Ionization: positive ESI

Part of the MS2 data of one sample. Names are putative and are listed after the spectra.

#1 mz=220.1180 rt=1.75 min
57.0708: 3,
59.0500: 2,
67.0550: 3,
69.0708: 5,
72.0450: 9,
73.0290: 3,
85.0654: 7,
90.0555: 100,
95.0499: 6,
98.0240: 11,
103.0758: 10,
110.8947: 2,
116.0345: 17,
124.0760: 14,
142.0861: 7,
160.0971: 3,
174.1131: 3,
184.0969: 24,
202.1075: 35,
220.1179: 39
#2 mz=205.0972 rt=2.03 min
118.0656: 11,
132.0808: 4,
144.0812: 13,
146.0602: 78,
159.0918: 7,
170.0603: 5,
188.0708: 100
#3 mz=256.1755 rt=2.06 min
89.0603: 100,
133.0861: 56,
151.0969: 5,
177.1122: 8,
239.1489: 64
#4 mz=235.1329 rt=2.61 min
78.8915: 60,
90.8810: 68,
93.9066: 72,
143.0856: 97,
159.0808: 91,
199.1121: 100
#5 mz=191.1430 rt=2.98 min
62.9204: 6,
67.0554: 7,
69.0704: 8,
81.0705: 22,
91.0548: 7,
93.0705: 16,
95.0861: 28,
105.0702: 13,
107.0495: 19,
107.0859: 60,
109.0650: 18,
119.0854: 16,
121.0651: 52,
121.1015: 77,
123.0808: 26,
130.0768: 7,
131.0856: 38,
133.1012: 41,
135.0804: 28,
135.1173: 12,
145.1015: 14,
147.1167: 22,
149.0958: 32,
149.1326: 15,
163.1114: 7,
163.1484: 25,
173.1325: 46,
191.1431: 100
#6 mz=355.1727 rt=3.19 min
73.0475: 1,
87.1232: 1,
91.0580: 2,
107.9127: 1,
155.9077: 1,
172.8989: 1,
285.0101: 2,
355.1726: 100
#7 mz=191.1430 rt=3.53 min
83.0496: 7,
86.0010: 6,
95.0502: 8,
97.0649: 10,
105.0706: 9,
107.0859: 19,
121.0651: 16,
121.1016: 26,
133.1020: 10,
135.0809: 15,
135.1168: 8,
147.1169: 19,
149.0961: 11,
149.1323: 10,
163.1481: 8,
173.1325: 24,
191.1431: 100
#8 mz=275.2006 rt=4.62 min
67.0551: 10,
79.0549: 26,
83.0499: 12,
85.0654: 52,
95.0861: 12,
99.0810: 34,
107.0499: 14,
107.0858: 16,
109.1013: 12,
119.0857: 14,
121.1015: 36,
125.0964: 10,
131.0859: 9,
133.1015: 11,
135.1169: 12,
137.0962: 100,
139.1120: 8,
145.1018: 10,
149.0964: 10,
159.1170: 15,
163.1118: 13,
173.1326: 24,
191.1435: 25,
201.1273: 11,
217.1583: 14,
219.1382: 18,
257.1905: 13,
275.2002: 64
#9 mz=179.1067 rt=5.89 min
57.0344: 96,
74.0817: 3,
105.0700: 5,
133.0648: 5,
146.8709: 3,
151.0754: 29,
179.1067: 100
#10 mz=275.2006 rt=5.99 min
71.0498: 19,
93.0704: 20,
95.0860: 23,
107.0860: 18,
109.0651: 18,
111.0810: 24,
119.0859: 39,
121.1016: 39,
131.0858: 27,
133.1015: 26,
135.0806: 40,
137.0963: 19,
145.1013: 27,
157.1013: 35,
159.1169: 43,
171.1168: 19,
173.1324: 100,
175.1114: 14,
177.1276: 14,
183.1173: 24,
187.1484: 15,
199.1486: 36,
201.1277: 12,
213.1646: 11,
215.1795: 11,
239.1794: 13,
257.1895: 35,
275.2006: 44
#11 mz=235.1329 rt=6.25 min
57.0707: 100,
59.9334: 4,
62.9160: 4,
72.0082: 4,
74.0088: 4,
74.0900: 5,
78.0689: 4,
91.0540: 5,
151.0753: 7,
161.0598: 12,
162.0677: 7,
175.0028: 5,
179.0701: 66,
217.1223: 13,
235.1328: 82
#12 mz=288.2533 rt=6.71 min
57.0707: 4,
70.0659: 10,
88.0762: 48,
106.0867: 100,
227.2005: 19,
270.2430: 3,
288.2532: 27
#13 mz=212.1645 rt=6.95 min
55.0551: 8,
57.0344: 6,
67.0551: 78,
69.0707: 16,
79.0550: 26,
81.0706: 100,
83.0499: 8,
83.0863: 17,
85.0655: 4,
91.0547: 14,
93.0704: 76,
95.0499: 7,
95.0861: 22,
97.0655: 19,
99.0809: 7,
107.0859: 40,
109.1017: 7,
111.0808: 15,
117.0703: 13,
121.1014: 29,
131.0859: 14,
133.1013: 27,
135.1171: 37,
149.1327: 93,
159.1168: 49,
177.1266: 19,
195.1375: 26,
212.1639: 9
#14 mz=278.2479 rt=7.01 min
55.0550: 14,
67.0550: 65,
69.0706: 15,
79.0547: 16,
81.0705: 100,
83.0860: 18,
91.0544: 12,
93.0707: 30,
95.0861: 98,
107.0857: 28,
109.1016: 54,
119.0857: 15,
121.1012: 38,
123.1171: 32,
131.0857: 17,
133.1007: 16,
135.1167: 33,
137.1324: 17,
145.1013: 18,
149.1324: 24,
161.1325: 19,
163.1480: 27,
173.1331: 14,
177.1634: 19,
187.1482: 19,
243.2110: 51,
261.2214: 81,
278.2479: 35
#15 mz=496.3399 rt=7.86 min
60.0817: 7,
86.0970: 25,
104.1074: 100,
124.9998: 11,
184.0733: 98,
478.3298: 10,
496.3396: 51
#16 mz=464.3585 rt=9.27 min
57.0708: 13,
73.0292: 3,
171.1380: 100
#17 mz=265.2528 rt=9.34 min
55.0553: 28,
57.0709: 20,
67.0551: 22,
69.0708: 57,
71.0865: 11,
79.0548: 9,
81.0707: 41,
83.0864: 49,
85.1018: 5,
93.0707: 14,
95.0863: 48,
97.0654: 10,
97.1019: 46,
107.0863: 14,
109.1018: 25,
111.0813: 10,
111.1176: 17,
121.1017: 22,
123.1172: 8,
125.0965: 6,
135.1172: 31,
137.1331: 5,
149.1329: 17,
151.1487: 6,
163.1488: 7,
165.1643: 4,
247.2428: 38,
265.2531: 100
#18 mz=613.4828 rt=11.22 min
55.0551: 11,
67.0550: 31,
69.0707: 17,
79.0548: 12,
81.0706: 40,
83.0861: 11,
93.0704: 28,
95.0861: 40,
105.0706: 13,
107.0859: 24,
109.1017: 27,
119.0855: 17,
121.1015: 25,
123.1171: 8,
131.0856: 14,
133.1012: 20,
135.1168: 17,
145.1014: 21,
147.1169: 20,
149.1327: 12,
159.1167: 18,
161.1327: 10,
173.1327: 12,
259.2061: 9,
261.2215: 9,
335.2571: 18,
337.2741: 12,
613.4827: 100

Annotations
1 (220.1180): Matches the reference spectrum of pantothenic acid. Formula C9H17NO5, ion [M+H]+, structure CC(C)(CO)C(O)C(=O)NCCC(=O)O. Isomers are not excluded.
Peaks: 220.1179 precursor; 202.1075 C9H16NO4+ (loss of H2O); 184.0969 C9H14NO3+ (loss of 2 H2O); 174.1131 C8H16NO3+ (loss of CH2O2); 160.0971 C7H14NO3+ (*CNC(=O)C(O)C(C)(C)CO); 142.0861 C7H12NO2+ (loss of C2H6O3); 124.0760 C7H10NO+ (loss of C2H8O4); 116.0345 C4H6NO3+ (*C(=O)NCCC(=O)O); 103.0758 C5H11O2+ (*C(O)C(C)(C)CO); 98.0240 C4H4NO2+; 95.0499 C6H7O+; 90.0555 C3H8NO2+; 85.0654 C5H9O+; 73.0290 C3H5O2+; 72.0450 C3H6NO+; 69.0708 C5H9+; 67.0550 C5H7+; 59.0500 C3H7O+; 57.0708 C4H9+
2 (205.0972): Level 2: Tryptophan | C11H12N2O2 | [M+H]+ | c12ccccc1c(CC(N)C(=O)O)c[nH]2 Alternative with the same formula: O=C(O)CNCc1c[nH]c2ccccc12. Compound class: Indoles and derivatives.
Peaks: 188.0708 C11H10NO2+ (loss of NH3); 170.0603 C11H8NO+ (loss of H2O + NH3); 159.0918 C10H11N2+ (loss of CH2O2); 146.0602 C9H8NO+ (loss of C2H5NO); 144.0812 C10H10N+ (loss of CH3NO2); 132.0808 C9H10N+ (loss of C2H3NO2); 118.0656 C8H8N+ (loss of C3H5NO2)
3 (256.1755): [M+NH4]+ of C10H22O6: pentaethylene glycol, OCCOCCOCCOCCOCCO. Likely class: Organooxygen compounds.
Peaks: 239.1489 C10H23O6+ (loss of NH3); 177.1122 C8H17O4+ (*CCOCCOCCOCCO); 151.0969 C6H15O4+ (*OCCOCCOCCO); 133.0861 C6H13O3+ (*CCOCCOCCO); 89.0603 C4H9O2+ (*CCOCCO)
Ranked candidates for C10H22O6 [M+NH4]+: pentaethylene glycol, OCCOCCOCCOCCOCCO 0.91; something else 0.09
4 (235.1329): The ion is C14H19O3+.
Peaks: 199.1121 C14H15O+ (loss of 2 H2O); 159.0808 C11H11O+ (loss of C3H8O2); 143.0856 C11H11+ (loss of C3H8O3)
5 (191.1430): The ion is C13H19O+.
Peaks: 191.1431 precursor; 173.1325 C13H17+ (loss of H2O); 163.1484 C12H19+ (loss of CO); 163.1114 C11H15O+ (loss of C2H4); 149.1326 C11H17+ (loss of C2H2O); 149.0958 C10H13O+ (loss of C3H6); 147.1167 C11H15+ (loss of C2H4O); 145.1015 C11H13+ (loss of C2H6O); 135.1173 C10H15+ (loss of C3H4O); 135.0804 C9H11O+ (loss of C4H8); 133.1012 C10H13+ (loss of C3H6O); 131.0856 C10H11+ (loss of C3H8O); 123.0808 C8H11O+ (loss of C5H8); 121.1015 C9H13+ (loss of C4H6O); 121.0651 C8H9O+ (loss of C5H10); 119.0854 C9H11+ (loss of C4H8O); 109.0650 C7H9O+ (loss of C6H10); 107.0859 C8H11+ (loss of C5H8O); 107.0495 C7H7O+ (loss of C6H12); 105.0702 C8H9+ (loss of C5H10O); 95.0861 C7H11+ (loss of C6H8O); 93.0705 C7H9+ (loss of C6H10O); 91.0548 C7H7+; 81.0705 C6H9+; 69.0704 C5H9+
6 (355.1727): Not annotated.
7 (191.1430): The ion is C13H19O+.
Peaks: 191.1431 precursor; 173.1325 C13H17+ (loss of H2O); 163.1481 C12H19+ (loss of CO); 149.1323 C11H17+ (loss of C2H2O); 149.0961 C10H13O+ (loss of C3H6); 147.1169 C11H15+ (loss of C2H4O); 135.1168 C10H15+ (loss of C3H4O); 135.0809 C9H11O+ (loss of C4H8); 133.1020 C10H13+ (loss of C3H6O); 121.1016 C9H13+ (loss of C4H6O); 121.0651 C8H9O+ (loss of C5H10); 107.0859 C8H11+ (loss of C5H8O); 105.0706 C8H9+ (loss of C5H10O); 97.0649 C6H9O+ (loss of C7H10); 95.0502 C6H7O+ (loss of C7H12); 83.0496 C5H7O+
8 (275.2006): The ion is C18H27O2+.
Peaks: 275.2002 precursor; 257.1905 C18H25O+ (loss of H2O); 219.1382 C14H19O2+ (loss of C4H8); 217.1583 C15H21O+ (loss of C3H6O); 201.1273 C14H17O+ (loss of C4H10O); 191.1435 C13H19O+ (loss of C5H8O); 173.1326 C13H17+; 163.1118 C11H15O+; 159.1170 C12H15+; 149.0964 C10H13O+; 145.1018 C11H13+; 139.1120 C9H15O+; 137.0962 C9H13O+; 135.1169 C10H15+; 133.1015 C10H13+; 131.0859 C10H11+; 125.0964 C8H13O+; 121.1015 C9H13+; 119.0857 C9H11+; 109.1013 C8H13+; 107.0858 C8H11+; 107.0499 C7H7O+; 99.0810 C6H11O+; 95.0861 C7H11+; 85.0654 C5H9O+; 83.0499 C5H7O+; 79.0549 C6H7+; 67.0551 C5H7+
9 (179.1067): Likely formula C11H14O2 ([M+H]+, ion C11H15O2+).
Peaks: 179.1067 precursor; 151.0754 C9H11O2+ (loss of C2H4); 133.0648 C9H9O+ (loss of C2H6O); 105.0700 C8H9+ (loss of C3H6O2); 57.0344 C3H5O+
Ranked candidates for C11H14O2 [M+H]+: 1-(4-ethoxyphenyl)propan-1-one, CCOc1ccc(C(=O)CC)cc1 0.19; 5-phenylvaleric acid, O=C(O)CCCCc1ccccc1 0.05; something else 0.76
10 (275.2006): The ion is C18H27O2+.
Peaks: 275.2006 precursor; 239.1794 C18H23+ (loss of 2 H2O); 215.1795 C16H23+ (loss of C2H4O2); 213.1646 C16H21+ (loss of C2H6O2); 201.1277 C14H17O+ (loss of C4H10O); 199.1486 C15H19+ (loss of C3H8O2); 187.1484 C14H19+ (loss of C4H8O2); 177.1276 C12H17O+ (loss of C6H10O); 175.1114 C12H15O+; 173.1324 C13H17+; 171.1168 C13H15+; 159.1169 C12H15+; 157.1013 C12H13+; 145.1013 C11H13+; 137.0963 C9H13O+; 135.0806 C9H11O+; 133.1015 C10H13+; 131.0858 C10H11+; 121.1016 C9H13+; 119.0859 C9H11+; 111.0810 C7H11O+; 109.0651 C7H9O+; 107.0860 C8H11+; 95.0860 C7H11+; 93.0704 C7H9+; 71.0498 C4H7O+
11 (235.1329): Likely formula C14H18O3 ([M+H]+, ion C14H19O3+).
Peaks: 235.1328 precursor; 217.1223 C14H17O2+ (loss of H2O); 179.0701 C10H11O3+ (loss of C4H8); 161.0598 C10H9O2+ (loss of C4H10O); 151.0753 C9H11O2+ (loss of C5H8O); 91.0540 C7H7+; 57.0707 C4H9+
Ranked candidates for C14H18O3 [M+H]+: 7-tert-butyl-5,8-dihydroxy-3,4-dihydro-2H-naphthalen-1-one, CC(C)(C)c1cc(O)c2c(c1O)C(=O)CCC2 0.09; 1-(3-acetyl-5-tert-butyl-2-hydroxyphenyl)ethanone, CC(=O)c1cc(C(C)(C)C)cc(C(C)=O)c1O 0.04; CC(C)(C)c1cc(C(=O)O)c(O)c2c1CCC2 0.04; something else 0.83
12 (288.2533): [M+H]+ of Lauryl diethanolamide (C16H33NO3); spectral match. C(CCCCCC)CCCCC(=O)N(CCO)CCO Branching and double-bond position are not determined by this spectrum. Compound class: Fatty Acyls.
Peaks: 288.2532 precursor; 270.2430 C16H32NO2+ (loss of H2O); 227.2005 C14H27O2+ (loss of C2H7NO); 106.0867 C4H12NO2+; 88.0762 C4H10NO+; 70.0659 C4H8N+
13 (212.1645): The ion is C12H22NO2+.
Peaks: 212.1639 precursor; 195.1375 C12H19O2+ (loss of NH3); 159.1168 C12H15+ (loss of 2 H2O + NH3); 149.1327 C11H17+ (loss of CH5NO2); 135.1171 C10H15+ (loss of C2H7NO2); 133.1013 C10H13+ (loss of C2H9NO2); 131.0859 C10H11+ (loss of C2H11NO2); 121.1014 C9H13+ (loss of C3H9NO2); 117.0703 C9H9+ (loss of C3H13NO2); 111.0808 C7H11O+; 109.1017 C8H13+; 107.0859 C8H11+; 99.0809 C6H11O+; 97.0655 C6H9O+; 95.0861 C7H11+; 95.0499 C6H7O+; 93.0704 C7H9+; 91.0547 C7H7+; 85.0655 C5H9O+; 83.0863 C6H11+; 83.0499 C5H7O+; 81.0706 C6H9+; 79.0550 C6H7+; 69.0707 C5H9+; 67.0551 C5H7+; 57.0344 C3H5O+; 55.0551 C4H7+
14 (278.2479): The ion is C18H32NO+. Likely class: Fatty Acyls.
Peaks: 278.2479 precursor; 261.2214 C18H29O+ (loss of NH3); 243.2110 C18H27+ (loss of H2O + NH3); 177.1634 C13H21+; 163.1480 C12H19+; 161.1325 C12H17+; 149.1324 C11H17+; 145.1013 C11H13+; 137.1324 C10H17+; 135.1167 C10H15+; 133.1007 C10H13+; 131.0857 C10H11+; 123.1171 C9H15+; 121.1012 C9H13+; 119.0857 C9H11+; 109.1016 C8H13+; 107.0857 C8H11+; 95.0861 C7H11+; 93.0707 C7H9+; 91.0544 C7H7+; 83.0860 C6H11+; 81.0705 C6H9+; 79.0547 C6H7+; 69.0706 C5H9+; 67.0550 C5H7+; 55.0550 C4H7+
15 (496.3399): Level 3: LPC 16:0 | C24H50NO7P | [M+H]+. The spectrum gives chain length, not branching or attachment site.
Peaks: 496.3396 precursor; 478.3298 C24H49NO6P+ (loss of H2O); 184.0733 C5H15NO4P+; 124.9998 C2H6O4P+; 104.1074 C5H14NO+; 86.0970 C5H12N+; 60.0817 C3H10N+
16 (464.3585): [M+NH4]+ of C24H46O7: Tetraethylene glycol di(2-ethylhexanoate), CCCCC(CC)C(=O)OCCOCCOCCOCCOC(=O)C(CC)CCCC.
Peaks: 171.1380 C10H19O2+ (*CCOC(=O)C(CC)CCCC); 57.0708 C4H9+ (*CCCC)
Ranked candidates for C24H46O7 [M+NH4]+: Tetraethylene glycol di(2-ethylhexanoate), CCCCC(CC)C(=O)OCCOCCOCCOCCOC(=O)C(CC)CCCC 0.91; something else 0.09
17 (265.2528): Likely formula C18H34O2 ([M+H-H2O]+, ion C18H33O+). Likely class: Fatty Acyls.
Peaks: 265.2531 precursor; 247.2428 C18H31+ (loss of H2O); 165.1643 C12H21+; 163.1488 C12H19+; 151.1487 C11H19+; 149.1329 C11H17+; 137.1331 C10H17+; 135.1172 C10H15+; 125.0965 C8H13O+; 123.1172 C9H15+; 121.1017 C9H13+; 111.1176 C8H15+; 111.0813 C7H11O+; 109.1018 C8H13+; 107.0863 C8H11+; 97.1019 C7H13+; 97.0654 C6H9O+; 95.0863 C7H11+; 93.0707 C7H9+; 85.1018 C6H13+; 83.0864 C6H11+; 81.0707 C6H9+; 79.0548 C6H7+; 71.0865 C5H11+; 69.0708 C5H9+; 67.0551 C5H7+; 57.0709 C4H9+; 55.0553 C4H7+
18 (613.4828): Likely formula C39H64O5 ([M+H]+, ion C39H65O5+). Likely class: Glycerolipids.
Peaks: 613.4827 precursor; 337.2741 C21H37O3+; 261.2215 C18H29O+; 259.2061 C18H27O+; 173.1327 C13H17+; 161.1327 C12H17+; 159.1167 C12H15+; 149.1327 C11H17+; 147.1169 C11H15+; 145.1014 C11H13+; 135.1168 C10H15+; 133.1012 C10H13+; 131.0856 C10H11+; 123.1171 C9H15+; 121.1015 C9H13+; 119.0855 C9H11+; 109.1017 C8H13+; 107.0859 C8H11+; 105.0706 C8H9+; 95.0861 C7H11+; 93.0704 C7H9+; 83.0861 C6H11+; 81.0706 C6H9+; 79.0548 C6H7+; 69.0707 C5H9+; 67.0550 C5H7+; 55.0551 C4H7+
